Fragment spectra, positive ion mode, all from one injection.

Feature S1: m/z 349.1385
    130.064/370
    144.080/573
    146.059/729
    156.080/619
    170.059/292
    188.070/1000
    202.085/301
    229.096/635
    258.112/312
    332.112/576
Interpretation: Composition C17H21N2O6+; not identified further. tR 6.5 min.
Assigned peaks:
258.112: C15H16NO3+ loss of C2H5NO3
229.096: C13H13N2O2+
202.085: C12H12NO2+
188.070: C11H10NO2+
170.059: C11H8NO+
156.080: C11H10N+
146.059: C9H8NO+
144.080: C10H10N+
130.064: C9H8N+

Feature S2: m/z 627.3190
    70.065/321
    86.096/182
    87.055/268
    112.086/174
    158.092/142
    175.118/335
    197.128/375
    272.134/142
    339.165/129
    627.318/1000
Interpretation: Likely formula C25H42N10O9 ([M+H]+, ion C25H43N10O9+). Class: Polypeptides. tR 6.4 min.
Assigned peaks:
627.318: precursor
339.165: C16H19N8O+
197.128: C10H17N2O2+
175.118: C6H15N4O2+
158.092: C6H12N3O2+
112.086: C5H10N3+
87.055: C3H7N2O+
86.096: C5H12N+
70.065: C4H8N+

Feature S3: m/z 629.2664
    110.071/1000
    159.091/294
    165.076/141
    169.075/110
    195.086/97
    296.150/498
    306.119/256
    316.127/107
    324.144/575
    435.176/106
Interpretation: Likely formula C28H36N8O9 ([M+H]+, ion C28H37N8O9+). tR 6.3 min.
Assigned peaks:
296.150: C18H20N2O2+•
195.086: C8H11N4O2+
169.075: C11H9N2+
165.076: C7H9N4O+
159.091: C10H11N2+
110.071: C5H8N3+
Candidates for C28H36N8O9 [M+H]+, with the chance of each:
CC(NC(=O)C(CO)NC(=O)C(CCC(=O)O)NC(=O)C(Cc1c[nH]c2ccccc12)NC(=O)C(N)Cc1cnc[nH]1)C(=O)O (in silico) (0.18)
none of these (0.82)

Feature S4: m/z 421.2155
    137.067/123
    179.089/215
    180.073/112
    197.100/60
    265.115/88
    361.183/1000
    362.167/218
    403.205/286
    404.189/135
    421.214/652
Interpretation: Likely formula C17H30N6O5 ([M+Na]+, ion C17H30N6NaO5+). tR 6.1 min.
Assigned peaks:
421.214: precursor
404.189: C17H27N5NaO5+ loss of NH3
403.205: C17H28N6NaO4+ loss of H2O
362.167: C16H25N3NaO5+ loss of CH5N3
361.183: C16H26N4NaO4+ loss of CH4N2O
265.115: C11H18N2NaO4+
197.100: C6H14N4NaO2+
180.073: C6H11N3NaO2+
137.067: C5H10N2NaO+
Candidates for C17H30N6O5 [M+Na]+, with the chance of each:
CC(C)CC(NC(=O)C1CCC(=O)N1)C(=O)NC(CCCN=C(N)N)C(=O)O (0.18)
Pyroglutamylisoleucylarginine, CCC(C)C(NC(=O)C1CCC(=O)N1)C(=O)NC(CCCN=C(N)N)C(=O)O (0.07)
none of these (0.75)

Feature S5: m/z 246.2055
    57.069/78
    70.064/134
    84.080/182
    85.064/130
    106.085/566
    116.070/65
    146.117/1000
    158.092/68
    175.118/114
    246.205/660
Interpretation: Likely formula C13H27NO3 ([M+H]+, ion C13H28NO3+). tR 4.5 min.
Assigned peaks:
246.205: precursor
146.117: C7H16NO2+
116.070: C5H10NO2+
106.085: C4H12NO2+
85.064: C5H9O+
84.080: C5H10N+
70.064: C4H8N+
57.069: C4H9+
Candidates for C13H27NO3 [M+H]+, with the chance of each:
CC(C)(O)CON1C(C)(C)CC(O)CC1(C)C (0.13)
CC1(C)CC(O)CC(C)(C)N1CCOCCO (in silico) (0.12)
CC1(C)CC(O)CC(C)(C)N1C(C)(O)CCO (0.04)
none of these (0.71)

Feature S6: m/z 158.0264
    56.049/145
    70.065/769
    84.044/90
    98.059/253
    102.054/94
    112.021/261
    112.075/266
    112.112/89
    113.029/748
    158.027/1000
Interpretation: Likely formula C6H7NO2S ([M+H]+, ion C6H8NO2S+). tR 5.7 min.
Assigned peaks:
158.027: precursor
112.021: C5H6NS+ loss of CH2O2
98.059: C5H8NO+ loss of COS
84.044: C4H6NO+ loss of C2H2OS
70.065: C4H8N+ loss of C2O2S
56.049: C3H6N+
Candidates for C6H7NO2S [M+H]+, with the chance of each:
Cc1ncsc1CC(=O)O (0.41)
none of these (0.59)

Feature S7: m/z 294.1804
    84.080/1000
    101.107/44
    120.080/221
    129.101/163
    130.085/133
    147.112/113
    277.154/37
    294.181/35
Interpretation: Composition C15H24N3O3+; not identified further. Class: Carboxylic acids and derivatives. May be an in-source fragment. tR 4.4 min.
Assigned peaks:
294.181: precursor
147.112: C6H15N2O2+
130.085: C6H12NO2+
129.101: C6H13N2O+
120.080: C8H10N+
101.107: C5H13N2+
84.080: C5H10N+

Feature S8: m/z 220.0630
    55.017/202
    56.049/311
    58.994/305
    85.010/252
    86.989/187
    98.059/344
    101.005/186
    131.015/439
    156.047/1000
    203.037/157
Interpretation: Likely formula C8H13NO4S ([M+H]+, ion C8H14NO4S+). tR 4.4 min.
Assigned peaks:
203.037: C8H11O4S+ loss of NH3
156.047: C7H10NOS+ loss of CH2O2 + H2O
131.015: C5H7O2S+ loss of C3H7NO2
101.005: C4H5OS+
98.059: C5H8NO+
86.989: C3H3OS+
85.010: C4H5S+
58.994: C2H3S+
56.049: C3H6N+
55.017: C3H3O+
Candidates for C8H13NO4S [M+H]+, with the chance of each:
O=C(O)CCCC1NC(C(=O)O)CS1 (in silico) (0.13)
none of these (0.87)

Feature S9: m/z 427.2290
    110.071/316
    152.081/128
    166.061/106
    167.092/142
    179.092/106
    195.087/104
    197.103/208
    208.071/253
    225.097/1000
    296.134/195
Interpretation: Likely formula C18H30N6O6 ([M+H]+, ion C18H31N6O6+). tR 5.1 min.
Assigned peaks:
296.134: C14H20N2O5+•
225.097: C9H13N4O3+
208.071: C9H10N3O3+
197.103: C8H13N4O2+
195.087: C8H11N4O2+
179.092: C8H11N4O+
167.092: C7H11N4O+
166.061: C7H8N3O2+
152.081: C7H10N3O+
110.071: C5H8N3+
Candidates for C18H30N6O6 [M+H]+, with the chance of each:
CC(C)CC(NC(=O)C(C)NC(=O)C(Cc1cnc[nH]1)NC(=O)C(N)CO)C(=O)O (in silico) (0.09)
CCC(C)C(NC(=O)C(C)NC(=O)C(Cc1cnc[nH]1)NC(=O)C(N)CO)C(=O)O (in silico) (0.03)
none of these (0.88)

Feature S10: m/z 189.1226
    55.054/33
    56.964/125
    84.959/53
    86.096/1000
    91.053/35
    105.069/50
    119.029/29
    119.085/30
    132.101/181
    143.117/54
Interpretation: Likely formula C8H16N2O3 ([M+H]+, ion C8H17N2O3+). tR 5.6 min.
Assigned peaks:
143.117: C7H15N2O+ loss of CH2O2
132.101: C6H14NO2+ loss of C2H3NO
86.096: C5H12N+

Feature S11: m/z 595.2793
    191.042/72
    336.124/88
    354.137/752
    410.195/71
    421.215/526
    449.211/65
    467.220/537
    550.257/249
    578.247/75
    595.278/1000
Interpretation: Likely formula C23H40N8O9 ([M+Na]+, ion C23H40N8NaO9+). This ion alone may not settle the call. tR 5.8 min.
Assigned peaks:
595.278: precursor
550.257: C22H37N7NaO8+ loss of CH3NO
410.195: C11H29N7NaO8+
354.137: C12H21N5NaO6+

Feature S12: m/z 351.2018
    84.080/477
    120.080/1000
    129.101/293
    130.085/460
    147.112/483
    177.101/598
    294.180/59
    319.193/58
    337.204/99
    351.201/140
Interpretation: Likely formula C17H26N4O4 ([M+H]+, ion C17H27N4O4+). tR 4.4 min.
Assigned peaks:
351.201: precursor
294.180: C15H24N3O3+ loss of C2H3NO
177.101: C10H13N2O+
147.112: C6H15N2O2+
130.085: C6H12NO2+
129.101: C6H13N2O+
120.080: C8H10N+
84.080: C5H10N+
Candidates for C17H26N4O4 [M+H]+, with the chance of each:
glycylphenylalanyllysine, NCCCCC(NC(=O)C(Cc1ccccc1)NC(=O)CN)C(=O)O (0.57)
none of these (0.43)

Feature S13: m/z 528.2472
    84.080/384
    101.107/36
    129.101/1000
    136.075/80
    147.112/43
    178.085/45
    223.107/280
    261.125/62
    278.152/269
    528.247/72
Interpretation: Likely formula C23H37N5O7S ([M+H]+, ion C23H38N5O7S+). Class: Polypeptides. tR 6.3 min.
Assigned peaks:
528.247: precursor
223.107: C11H15N2O3+
178.085: C10H12NO2+
147.112: C6H15N2O2+
136.075: C8H10NO+
129.101: C6H13N2O+
84.080: C5H10N+
Candidates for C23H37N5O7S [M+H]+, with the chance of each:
CSCCC(NC(=O)C(CCCCN)NC(=O)C(Cc1ccc(O)cc1)NC(=O)C(N)CO)C(=O)O (in silico) (0.17)
none of these (0.83)

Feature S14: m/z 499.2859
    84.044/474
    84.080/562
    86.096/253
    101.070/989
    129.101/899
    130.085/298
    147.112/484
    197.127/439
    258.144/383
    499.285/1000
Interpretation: Likely formula C22H38N6O7 ([M+H]+, ion C22H39N6O7+). Class: Polypeptides. tR 6.2 min.
Assigned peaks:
499.285: precursor
258.144: C11H20N3O4+
197.127: C10H17N2O2+
147.112: C6H15N2O2+
130.085: C6H12NO2+
129.101: C6H13N2O+
101.070: C4H9N2O+
86.096: C5H12N+
84.080: C5H10N+
84.044: C4H6NO+
Candidates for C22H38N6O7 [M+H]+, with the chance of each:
CC(C)CC(NC(=O)C1CCC(=O)N1)C(=O)NC(CCC(N)=O)C(=O)NC(CCCCN)C(=O)O (in silico) (0.09)
CCC(C)C(NC(=O)C1CCC(=O)N1)C(=O)NC(CCC(N)=O)C(=O)NC(CCCCN)C(=O)O (in silico) (0.08)
none of these (0.83)

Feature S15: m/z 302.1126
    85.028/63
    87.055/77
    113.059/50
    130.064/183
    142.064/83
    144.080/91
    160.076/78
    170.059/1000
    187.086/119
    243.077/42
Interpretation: Ion formula probably C15H16N3O4+. tR 5.2 min.
Assigned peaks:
187.086: C11H11N2O+
170.059: C11H8NO+
160.076: C10H10NO+
144.080: C10H10N+
142.064: C10H8N+
130.064: C9H8N+
113.059: C6H9O2+
87.055: C3H7N2O+
85.028: C4H5O2+

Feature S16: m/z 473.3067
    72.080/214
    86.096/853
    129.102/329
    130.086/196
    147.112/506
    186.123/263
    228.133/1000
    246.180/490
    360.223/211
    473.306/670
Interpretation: Likely formula C21H40N6O6 ([M+H]+, ion C21H41N6O6+). tR 5.5 min.
Assigned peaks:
473.306: precursor
246.180: C11H24N3O3+
228.133: C10H18N3O3+
186.123: C8H16N3O2+
147.112: C6H15N2O2+
130.086: C6H12NO2+
129.102: C6H13N2O+
86.096: C5H12N+
72.080: C4H10N+
Candidates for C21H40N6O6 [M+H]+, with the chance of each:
CCC(C)C(N)C(=O)NC(CC(N)=O)C(=O)NC(C(=O)NC(CCCCN)C(=O)O)C(C)C (in silico) (0.17)
none of these (0.83)

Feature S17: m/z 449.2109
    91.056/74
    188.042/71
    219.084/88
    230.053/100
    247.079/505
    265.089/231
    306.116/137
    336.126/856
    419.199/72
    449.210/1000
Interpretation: Likely formula C18H30N6O6 ([M+Na]+, ion C18H30N6NaO6+). This ion alone may not settle the call. tR 5.1 min.
Assigned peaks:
449.210: precursor
419.199: C17H28N6NaO5+ loss of CH2O
336.126: C12H19N5NaO5+
306.116: C11H17N5NaO4+
265.089: C9H14N4NaO4+
247.079: C9H12N4NaO3+
219.084: C8H12N4NaO2+
188.042: C7H7N3NaO2+

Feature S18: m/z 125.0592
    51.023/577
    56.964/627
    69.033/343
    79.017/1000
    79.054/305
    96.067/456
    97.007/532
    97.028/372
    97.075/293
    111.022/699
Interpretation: Composition C7H9O2+; not identified further. tR 5.2 min.
Assigned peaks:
97.028: C5H5O2+ loss of C2H4
79.054: C6H7+ loss of CH2O2
79.017: C5H3O+ loss of C2H6O
69.033: C4H5O+ loss of C3H4O
51.023: C4H3+ loss of C3H6O2
Candidates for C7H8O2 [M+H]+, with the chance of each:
Salicyl alcohol, OCc1ccccc1O (0.03)
but-2-enyl prop-2-ynoate, C#CC(=O)OCC=CC (0.03)
Gastrodigenin, OCc1ccc(O)cc1 (0.03)
Methylhydroquinone, Cc1cc(O)ccc1O (0.03)
none of these (0.88)

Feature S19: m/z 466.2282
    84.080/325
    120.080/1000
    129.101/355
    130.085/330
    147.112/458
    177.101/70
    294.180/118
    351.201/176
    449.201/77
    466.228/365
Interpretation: Likely formula C21H31N5O7 ([M+H]+, ion C21H32N5O7+). tR 5.2 min.
Assigned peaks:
466.228: precursor
449.201: C21H29N4O7+ loss of NH3
177.101: C10H13N2O+
147.112: C6H15N2O2+
130.085: C6H12NO2+
129.101: C6H13N2O+
120.080: C8H10N+
84.080: C5H10N+
Candidates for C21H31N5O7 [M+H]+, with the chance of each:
NCCCCC(NC(=O)C(Cc1ccccc1)NC(=O)CNC(=O)C(N)CC(=O)O)C(=O)O (in silico) (0.22)
none of these (0.78)

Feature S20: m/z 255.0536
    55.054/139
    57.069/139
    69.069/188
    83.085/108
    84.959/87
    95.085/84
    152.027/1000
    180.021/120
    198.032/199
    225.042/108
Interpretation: Ion C9H11N4O3S+; neutral C9H10N4O3S, RDBE 7; structure open. tR 5.7 min.
Assigned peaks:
225.042: C8H9N4O2S+ loss of CH2O
198.032: C7H8N3O2S+ loss of C2H3NO
180.021: C7H6N3OS+ loss of C2H5NO2
152.027: C6H6N3S+
95.085: C7H11+
83.085: C6H11+
69.069: C5H9+
55.054: C4H7+

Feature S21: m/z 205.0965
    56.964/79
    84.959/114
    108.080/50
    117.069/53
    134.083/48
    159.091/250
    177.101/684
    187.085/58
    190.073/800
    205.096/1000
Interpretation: Likely formula C11H12N2O2 ([M+H]+, ion C11H13N2O2+). tR 5.1 min.
Assigned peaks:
205.096: precursor
190.073: C10H10N2O2+•
187.085: C11H11N2O+ loss of H2O
177.101: C10H13N2O+ loss of CO
159.091: C10H11N2+ loss of CH2O2
117.069: C9H9+ loss of C2H4N2O2
108.080: C7H10N+ loss of C4H3NO2

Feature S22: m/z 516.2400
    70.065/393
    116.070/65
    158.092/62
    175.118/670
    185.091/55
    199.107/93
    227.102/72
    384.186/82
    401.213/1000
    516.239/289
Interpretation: Likely formula C20H33N7O9 ([M+H]+, ion C20H34N7O9+). Class: Polypeptides. tR 6.4 min.
Assigned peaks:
516.239: precursor
199.107: C9H15N2O3+
185.091: C8H13N2O3+
175.118: C6H15N4O2+
158.092: C6H12N3O2+
116.070: C5H10NO2+
70.065: C4H8N+
Candidates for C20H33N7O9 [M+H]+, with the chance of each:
N=C(N)NCCCC(NC(=O)C(CCC(=O)O)NC(=O)C1CCCN1C(=O)C(N)CC(=O)O)C(=O)O (in silico) (0.12)
none of these (0.88)

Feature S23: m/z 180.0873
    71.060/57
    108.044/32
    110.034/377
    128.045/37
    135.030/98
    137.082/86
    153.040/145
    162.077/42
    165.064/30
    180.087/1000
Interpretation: Likely formula C7H9N5O ([M+H]+, ion C7H10N5O+). Class: Imidazopyrimidines. tR 6.1 min.
Assigned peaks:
180.087: precursor
162.077: C7H8N5+ loss of H2O
137.082: C6H9N4+ loss of HNCO
135.030: C5H3N4O+ loss of C2H7N
110.034: C4H4N3O+ loss of C3H6N2
71.060: C3H7N2+
Candidates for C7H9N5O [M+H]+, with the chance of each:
CN(C)c1nc2nc[nH]c2c(=O)[nH]1 (0.50)
none of these (0.50)

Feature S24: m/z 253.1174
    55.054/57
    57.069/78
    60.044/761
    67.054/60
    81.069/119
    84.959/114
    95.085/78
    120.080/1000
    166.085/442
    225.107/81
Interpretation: Formula C12H16N2O4, ion [M+H]+. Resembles Ser-phe (NC(CO)C(=O)NC(Cc1ccccc1)C(=O)O) but not peak for peak; possibly an isomer. tR 6.3 min.
Assigned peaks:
166.085: C9H12NO2+ loss of C3H5NO2
120.080: C8H10N+
95.085: C7H11+
81.069: C6H9+
60.044: C2H6NO+
57.069: C4H9+

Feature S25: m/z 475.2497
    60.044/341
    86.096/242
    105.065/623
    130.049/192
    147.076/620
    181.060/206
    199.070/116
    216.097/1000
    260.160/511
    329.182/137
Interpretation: Likely formula C19H34N6O8 ([M+H]+, ion C19H35N6O8+). tR 4.9 min.
Assigned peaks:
216.097: C8H14N3O4+
181.060: C8H9N2O3+
147.076: C5H11N2O3+
130.049: C5H8NO3+
105.065: C3H9N2O2+
86.096: C5H12N+
60.044: C2H6NO+
Candidates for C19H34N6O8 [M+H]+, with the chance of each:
CC(C)CC(NC(=O)C(CCC(N)=O)NC(=O)C(N)CO)C(=O)NC(CCC(N)=O)C(=O)O (in silico) (0.15)
CCC(C)C(NC(=O)C(CCC(N)=O)NC(=O)C(N)CO)C(=O)NC(CCC(N)=O)C(=O)O (in silico) (0.06)
none of these (0.79)

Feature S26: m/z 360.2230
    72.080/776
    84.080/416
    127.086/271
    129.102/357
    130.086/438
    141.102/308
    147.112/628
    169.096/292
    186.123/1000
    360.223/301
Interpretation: Composition C15H30N5O5+; not identified further. May be an in-source fragment. tR 5.5 min.
Assigned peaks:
360.223: precursor
186.123: C8H16N3O2+
169.096: C8H13N2O2+
147.112: C6H15N2O2+
141.102: C7H13N2O+
130.086: C6H12NO2+
129.102: C6H13N2O+
127.086: C6H11N2O+
84.080: C5H10N+
72.080: C4H10N+

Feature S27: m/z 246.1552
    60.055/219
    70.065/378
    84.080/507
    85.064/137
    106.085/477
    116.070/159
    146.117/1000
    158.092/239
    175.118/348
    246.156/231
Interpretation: Likely formula C9H19N5O3 ([M+H]+, ion C9H20N5O3+). tR 4.5 min.
Assigned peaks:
246.156: precursor
175.118: C6H15N4O2+ loss of C3H5NO
158.092: C6H12N3O2+ loss of C3H8N2O
146.117: C7H16NO2+
116.070: C5H10NO2+
106.085: C4H12NO2+
85.064: C5H9O+
84.080: C5H10N+
70.065: C4H8N+
Candidates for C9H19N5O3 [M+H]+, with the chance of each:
alanylarginine, CC(N)C(=O)NC(CCCN=C(N)N)C(=O)O (0.10)
Arginylalanine, CC(NC(=O)C(N)CCCNC(=N)N)C(=O)O (0.03)
none of these (0.87)

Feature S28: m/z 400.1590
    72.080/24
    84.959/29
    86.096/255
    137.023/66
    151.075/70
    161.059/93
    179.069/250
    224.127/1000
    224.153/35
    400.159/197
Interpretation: Ion formula probably C18H26NO9+. tR 5.3 min.
Assigned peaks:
400.159: precursor
224.127: C12H18NO3+
179.069: C10H11O3+
161.059: C10H9O2+
151.075: C9H11O2+
137.023: C7H5O3+
86.096: C5H12N+

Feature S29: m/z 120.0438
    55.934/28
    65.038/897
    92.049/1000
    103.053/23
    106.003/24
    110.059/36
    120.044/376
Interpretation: Composition C7H6NO+; not identified further. tR 4.6 min.
Assigned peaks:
120.044: precursor
92.049: C6H6N+ loss of CO
65.038: C5H5+ loss of C2HNO

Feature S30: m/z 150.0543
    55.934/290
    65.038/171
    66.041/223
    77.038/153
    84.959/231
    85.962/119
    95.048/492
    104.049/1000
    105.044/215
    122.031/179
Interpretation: Composition C8H8NO2+; not identified further. tR 4.6 min.
Assigned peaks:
104.049: C7H6N+ loss of CH2O2
95.048: C6H7O+ loss of C2HNO
77.038: C6H5+ loss of C2H3NO2
65.038: C5H5+ loss of C3H3NO2

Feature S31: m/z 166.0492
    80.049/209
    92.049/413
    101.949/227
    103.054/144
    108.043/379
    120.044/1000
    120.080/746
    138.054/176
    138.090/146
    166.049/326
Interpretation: Composition C8H8NO3+; not identified further. tR 4.6 min.
Assigned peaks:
166.049: precursor
138.054: C7H8NO2+ loss of CO
120.044: C7H6NO+ loss of CH2O2
108.043: C6H6NO+ loss of C2H2O2
92.049: C6H6N+ loss of C2H2O3
80.049: C5H6N+ loss of C3H2O3

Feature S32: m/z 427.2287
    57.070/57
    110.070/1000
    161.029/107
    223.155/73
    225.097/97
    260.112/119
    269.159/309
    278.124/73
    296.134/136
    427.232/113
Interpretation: Likely formula C18H30N6O6 ([M+H]+, ion C18H31N6O6+). tR 4.6 min.
Assigned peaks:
427.232: precursor
296.134: C12H18N5O4+
269.159: C12H21N4O3+
225.097: C9H13N4O3+
110.070: C5H8N3+
57.070: C4H9+

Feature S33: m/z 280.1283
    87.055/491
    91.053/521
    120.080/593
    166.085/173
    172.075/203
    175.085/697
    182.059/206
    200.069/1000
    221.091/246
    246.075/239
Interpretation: asparaginyl-phenylalanine, C13H17N3O4, [M+H]+, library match (level 2). SMILES NC(=O)CC(N)C(=O)NC(Cc1ccccc1)C(=O)O. tR 6.3 min.
Assigned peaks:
221.091: C11H13N2O3+ from *C(N)C(=O)NC(Cc1ccccc1)C(=O)O
200.069: C12H10NO2+ loss of CH8N2O2
182.059: C12H8NO+ loss of CH10N2O3
175.085: C10H11N2O+
172.075: C11H10NO+
166.085: C9H12NO2+ from *NC(Cc1ccccc1)C(=O)O
120.080: C8H10N+ phenylalanine immonium
91.053: C7H7+ benzyl/tropylium
87.055: C3H7N2O+

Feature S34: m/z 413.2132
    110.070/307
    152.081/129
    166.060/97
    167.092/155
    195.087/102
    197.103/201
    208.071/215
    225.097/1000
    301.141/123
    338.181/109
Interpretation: Likely formula C17H28N6O6 ([M+H]+, ion C17H29N6O6+). tR 4.4 min.
Assigned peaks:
301.141: C16H19N3O3+•
225.097: C9H13N4O3+
208.071: C9H10N3O3+
197.103: C8H13N4O2+
195.087: C8H11N4O2+
167.092: C7H11N4O+
166.060: C7H8N3O2+
152.081: C7H10N3O+
110.070: C5H8N3+
Candidates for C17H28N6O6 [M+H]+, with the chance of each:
CC(C)CC(NC(=O)C(Cc1cnc[nH]1)NC(=O)C(N)CO)C(=O)NCC(=O)O (in silico) (0.06)
CCC(C)C(NC(=O)C(Cc1cnc[nH]1)NC(=O)C(N)CO)C(=O)NCC(=O)O (in silico) (0.05)
none of these (0.89)

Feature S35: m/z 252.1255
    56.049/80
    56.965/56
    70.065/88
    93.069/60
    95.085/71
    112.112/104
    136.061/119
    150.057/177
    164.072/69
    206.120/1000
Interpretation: Likely formula C10H21NO4S ([M+H]+, ion C10H22NO4S+). tR 5.9 min.
Assigned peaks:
206.120: C9H20NO2S+ loss of CH2O2
164.072: C6H14NO2S+ loss of C4H8O2
150.057: C5H12NO2S+
112.112: C7H14N+
95.085: C7H11+
93.069: C7H9+
70.065: C4H8N+
56.049: C3H6N+
Candidates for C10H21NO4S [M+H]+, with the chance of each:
2-(2-ethylsulfonylethylamino)-4-methylpentanoic acid, CCS(=O)(=O)CCNC(CC(C)C)C(=O)O (0.19)
2-(butylsulfonylamino)-4-methylpentanoic acid, CCCCS(=O)(=O)NC(CC(C)C)C(=O)O (0.06)
none of these (0.75)

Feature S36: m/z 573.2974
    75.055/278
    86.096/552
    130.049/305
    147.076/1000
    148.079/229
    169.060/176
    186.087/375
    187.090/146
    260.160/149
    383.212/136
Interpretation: Likely formula C23H40N8O9 ([M+H]+, ion C23H41N8O9+). tR 5.8 min.
Assigned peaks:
260.160: C12H18N7+
186.087: C7H12N3O3+
169.060: C7H9N2O3+
147.076: C5H11N2O3+
130.049: C5H8NO3+
86.096: C5H12N+
75.055: C2H7N2O+

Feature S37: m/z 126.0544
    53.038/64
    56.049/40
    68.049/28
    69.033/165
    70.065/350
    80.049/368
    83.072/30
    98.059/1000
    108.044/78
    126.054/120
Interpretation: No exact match. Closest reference: 4-Methylcatechol, Cc1ccc(O)c(O)c1 ([M+H]+ 125.0597), shifted by +0.9952 (+N -CH). Formula C6H7NO2, [M+H]+. The link is tentative. tR 6.3 min.
Assigned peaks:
126.054: precursor
108.044: C6H6NO+ loss of H2O
98.059: C5H8NO+ loss of CO
80.049: C5H6N+ loss of CH2O2
70.065: C4H8N+ loss of C2O2
69.033: C4H5O+ loss of C2H3NO
68.049: C4H6N+ loss of C2H2O2
56.049: C3H6N+ loss of C3H2O2
53.038: C4H5+ loss of C2H3NO2

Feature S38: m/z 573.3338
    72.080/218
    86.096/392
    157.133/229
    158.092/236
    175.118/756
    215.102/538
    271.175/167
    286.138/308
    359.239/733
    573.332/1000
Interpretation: Likely formula C24H44N8O8 ([M+H]+, ion C24H45N8O8+). tR 6.4 min.
Assigned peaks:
573.332: precursor
359.239: C15H31N6O4+
271.175: C12H23N4O3+
175.118: C6H15N4O2+
158.092: C6H12N3O2+
157.133: C8H17N2O+
86.096: C5H12N+
72.080: C4H10N+
Candidates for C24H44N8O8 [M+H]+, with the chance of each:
CC(C)CC(NC(=O)C(C)NC(=O)C(CC(=O)O)NC(=O)C(N)C(C)C)C(=O)NC(CCCNC(=N)N)C(=O)O (in silico) (0.12)
none of these (0.88)

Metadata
Organism: Homo sapiens
MS platform: Orbitrap Fusion Lumos
Method: C18 HSS T3, positive mode
Group: suite 3 material C
Material: plasma (NIST RM 8231 suite)
Extract: cold ethanol protein precipitation
Title: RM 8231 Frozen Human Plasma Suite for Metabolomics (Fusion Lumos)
